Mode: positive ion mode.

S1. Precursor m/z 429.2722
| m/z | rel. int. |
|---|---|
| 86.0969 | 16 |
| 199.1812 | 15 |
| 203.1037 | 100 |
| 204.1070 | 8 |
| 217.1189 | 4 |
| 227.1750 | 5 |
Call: C20H37N4O6+; most likely C20H36N4O6 as [M+H]+. No structure assigned. Retention 1.8 min.
Assigned peaks: 86.0969 C5H12N+; 199.1812 C11H23N2O+; 203.1037 C11H13N3O+•; 217.1189 C9H17N2O4+; 227.1750 C12H23N2O2+

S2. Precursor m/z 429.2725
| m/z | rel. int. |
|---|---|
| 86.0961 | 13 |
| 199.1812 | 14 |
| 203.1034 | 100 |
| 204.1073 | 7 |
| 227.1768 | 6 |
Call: C20H37N4O6+; most likely C20H36N4O6 as [M+H]+. No structure assigned. Class: Polypeptides. Retention 1.8 min.
Assigned peaks: 86.0961 C5H12N+; 199.1812 C11H23N2O+; 203.1034 C8H15N2O4+

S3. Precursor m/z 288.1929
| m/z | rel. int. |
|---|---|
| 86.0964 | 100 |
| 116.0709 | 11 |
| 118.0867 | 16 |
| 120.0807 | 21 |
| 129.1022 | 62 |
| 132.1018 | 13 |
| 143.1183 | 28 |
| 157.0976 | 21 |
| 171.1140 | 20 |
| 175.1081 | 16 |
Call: C13H26N3O4+; most likely C13H25N3O4 as [M+H]+. No structure assigned. Retention 1.8 min.
Possible structures for C13H25N3O4 [M+H]+ (probability): Gly-Val-Leu, CC(C)CC(NC(=O)C(NC(=O)CN)C(C)C)C(=O)O (0.10); Gly-Leu-Val, CC(C)CC(NC(=O)CN)C(=O)NC(C(=O)O)C(C)C (0.08); Leu-Gly-Val, CC(C)CC(N)C(=O)NCC(=O)NC(C(=O)O)C(C)C (0.07); Gly-Ile-Val, CCC(C)C(NC(=O)CN)C(=O)NC(C(=O)O)C(C)C (0.06); Gly-Val-Ile, CCC(C)C(NC(=O)C(NC(=O)CN)C(C)C)C(=O)O (0.05); something else (0.64)
Assigned peaks: 86.0964 C5H12N+; 116.0709 C5H10NO2+; 118.0867 C5H12NO2+; 120.0807 C8H10N+; 129.1022 C6H13N2O+; 132.1018 C6H14NO2+; 143.1183 C7H15N2O+; 157.0976 C7H13N2O2+; 175.1081 C7H15N2O3+

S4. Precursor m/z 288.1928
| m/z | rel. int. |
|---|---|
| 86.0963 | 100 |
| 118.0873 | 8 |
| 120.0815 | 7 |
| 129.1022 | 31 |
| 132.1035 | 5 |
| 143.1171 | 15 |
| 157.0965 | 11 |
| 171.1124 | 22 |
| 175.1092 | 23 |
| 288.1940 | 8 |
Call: C13H26N3O4+; most likely C13H25N3O4 as [M+H]+. No structure assigned. Retention 1.8 min.
Possible structures for C13H25N3O4 [M+H]+ (probability): Gly-Val-Leu, CC(C)CC(NC(=O)C(NC(=O)CN)C(C)C)C(=O)O (0.10); Gly-Leu-Val, CC(C)CC(NC(=O)CN)C(=O)NC(C(=O)O)C(C)C (0.08); Leu-Gly-Val, CC(C)CC(N)C(=O)NCC(=O)NC(C(=O)O)C(C)C (0.07); Gly-Ile-Val, CCC(C)C(NC(=O)CN)C(=O)NC(C(=O)O)C(C)C (0.06); Gly-Val-Ile, CCC(C)C(NC(=O)C(NC(=O)CN)C(C)C)C(=O)O (0.05); something else (0.64)
Assigned peaks: 86.0963 C5H12N+; 120.0815 C8H10N+; 129.1022 C6H13N2O+; 143.1171 C7H15N2O+; 157.0965 C7H13N2O2+; 171.1124 C8H15N2O2+; 175.1092 C10H13N3+•; 288.1940 C13H26N3O4+ precursor

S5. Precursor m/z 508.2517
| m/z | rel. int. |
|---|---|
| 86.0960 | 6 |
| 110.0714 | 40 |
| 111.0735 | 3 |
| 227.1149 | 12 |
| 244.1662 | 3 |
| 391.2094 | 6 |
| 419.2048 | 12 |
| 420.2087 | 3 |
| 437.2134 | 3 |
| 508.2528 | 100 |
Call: C22H34N7O7+; most likely C22H33N7O7 as [M+H]+. No structure assigned. Retention 1.8 min.
Possible structures for C22H33N7O7 [M+H]+ (probability): CCC(C)C(NC(=O)CNC(=O)C1CCC(=O)N1)C(=O)NC(Cc1cnc[nH]1)C(=O)NC(C)C(=O)O (in silico) (0.21); something else (0.79)
Assigned peaks: 86.0960 C5H12N+; 110.0714 C5H8N3+; 391.2094 C18H27N6O4+; 437.2134 C19H29N6O6+; 508.2528 C22H34N7O7+ precursor

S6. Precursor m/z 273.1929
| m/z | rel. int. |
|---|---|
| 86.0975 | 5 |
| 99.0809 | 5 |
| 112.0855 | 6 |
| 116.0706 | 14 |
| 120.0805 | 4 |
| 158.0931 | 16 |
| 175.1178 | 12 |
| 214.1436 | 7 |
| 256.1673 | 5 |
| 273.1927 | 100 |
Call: Formula C12H24N4O3, ion [M+H]+. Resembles Arg-C6:0 (CCCCCC(=O)NC(CCCNC(=N)N)C(=O)O) but not peak for peak; possibly an isomer. Retention 1.8 min.
Assigned peaks: 99.0809 C6H11O+; 112.0855 C5H10N3+; 116.0706 C5H10NO2+; 120.0805 C8H10N+; 175.1178 C6H15N4O2+; 214.1436 C11H20NO3+; 273.1927 C12H25N4O3+ precursor

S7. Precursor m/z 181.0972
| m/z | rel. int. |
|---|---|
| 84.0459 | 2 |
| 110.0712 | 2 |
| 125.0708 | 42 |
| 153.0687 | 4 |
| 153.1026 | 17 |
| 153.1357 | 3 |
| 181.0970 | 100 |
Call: Ion formula C9H13N2O2+; adduct and structure open. Possibly formed in the source. Retention 1.9 min.
Assigned peaks: 125.0708 C6H9N2O+; 153.1026 C8H13N2O+; 181.0970 C9H13N2O2+ precursor

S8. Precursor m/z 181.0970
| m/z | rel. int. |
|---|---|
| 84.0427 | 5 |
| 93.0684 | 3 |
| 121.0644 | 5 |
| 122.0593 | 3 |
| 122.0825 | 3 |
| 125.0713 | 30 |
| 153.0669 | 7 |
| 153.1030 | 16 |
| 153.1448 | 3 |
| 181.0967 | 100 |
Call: Ion formula C9H13N2O2+; adduct and structure open. Possibly formed in the source. Retention 1.9 min.
Assigned peaks: 93.0684 C7H9+; 121.0644 C8H9O+; 122.0593 C7H8NO+; 125.0713 C6H9N2O+; 153.1030 C8H13N2O+; 181.0967 C9H13N2O2+ precursor

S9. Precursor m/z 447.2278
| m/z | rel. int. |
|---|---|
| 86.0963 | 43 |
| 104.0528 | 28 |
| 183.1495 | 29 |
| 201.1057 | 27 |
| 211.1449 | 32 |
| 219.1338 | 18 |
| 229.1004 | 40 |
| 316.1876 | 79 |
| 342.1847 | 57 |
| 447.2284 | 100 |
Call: C19H35N4O6S+; most likely C19H34N4O6S as [M+H]+. No structure assigned. Retention 2.0 min.
Possible structures for C19H34N4O6S [M+H]+ (probability): CSCCC(N)C(=O)N1CCCC1C(=O)NC(CC(C)C)C(=O)NC(CO)C(=O)O (in silico) (0.08); CCC(C)C(NC(=O)C1CCCN1C(=O)C(N)CCSC)C(=O)NC(CO)C(=O)O (in silico) (0.07); something else (0.85)
Assigned peaks: 86.0963 C5H12N+; 104.0528 C4H10NS+; 183.1495 C10H19N2O+; 201.1057 C9H17N2OS+; 211.1449 C11H19N2O2+; 219.1338 C9H19N2O4+; 342.1847 C16H28N3O3S+

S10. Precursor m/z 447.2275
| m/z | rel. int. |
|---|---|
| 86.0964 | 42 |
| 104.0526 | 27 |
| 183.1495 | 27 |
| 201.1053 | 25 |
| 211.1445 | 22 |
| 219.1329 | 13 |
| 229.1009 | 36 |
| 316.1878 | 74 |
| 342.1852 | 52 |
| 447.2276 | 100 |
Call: C19H35N4O6S+; most likely C19H34N4O6S as [M+H]+. No structure assigned. Retention 2.0 min.
Possible structures for C19H34N4O6S [M+H]+ (probability): CSCCC(N)C(=O)N1CCCC1C(=O)NC(CC(C)C)C(=O)NC(CO)C(=O)O (in silico) (0.08); CCC(C)C(NC(=O)C1CCCN1C(=O)C(N)CCSC)C(=O)NC(CO)C(=O)O (in silico) (0.07); something else (0.85)
Assigned peaks: 86.0964 C5H12N+; 104.0526 C4H10NS+; 183.1495 C10H19N2O+; 201.1053 C9H17N2OS+; 211.1445 C11H19N2O2+; 219.1329 C9H19N2O4+; 342.1852 C16H28N3O3S+; 447.2276 C19H35N4O6S+ precursor

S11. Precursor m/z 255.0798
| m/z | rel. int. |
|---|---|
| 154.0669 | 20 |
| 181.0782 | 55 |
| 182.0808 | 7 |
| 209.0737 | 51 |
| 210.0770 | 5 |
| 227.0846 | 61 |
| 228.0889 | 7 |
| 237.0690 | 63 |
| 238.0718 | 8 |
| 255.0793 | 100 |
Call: Ion formula C11H15N2O3S+; adduct and structure open. Retention 3.1 min.
Assigned peaks: 154.0669 C8H12NS+; 181.0782 C9H13N2S+; 209.0737 C10H13N2OS+; 227.0846 C10H15N2O2S+; 237.0690 C11H13N2O2S+; 255.0793 C11H15N2O3S+ precursor

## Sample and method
MS platform: maXis
Study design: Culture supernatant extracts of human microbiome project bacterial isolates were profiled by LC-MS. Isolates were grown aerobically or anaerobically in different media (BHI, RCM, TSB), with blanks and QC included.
Sample: method: C18 reverse phase, positive ESI, maXis Impact HD; run type: blank
Dataset: HMP cultures full set
Tags: bacteria, cultures, gut
